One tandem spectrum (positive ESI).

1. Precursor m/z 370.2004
107.0490 33 C7H7O+
116.1068 44 C6H14NO+
130.0650 43 C9H8N+
136.0756 35 C8H10NO+
199.1308 46
216.0652 35 C12H10NO3+
235.1324 33 C14H19O3+
248.0549 37
352.1899 100 C22H26NO3+
370.1996 41 C22H28NO4+ (precursor)
ID: Ion formula C22H28NO4+; adduct and structure open. Estimated probability 0.99. RT 7.8 min.

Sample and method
Study organism: Alternaria
MS platform: Q Exactive
Material: fungal culture extract
Method: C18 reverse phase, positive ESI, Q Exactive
Extract: ethyl acetate
Time: 3 weeks
Project: Chemical and Genetic Fungal Diversity
MassIVE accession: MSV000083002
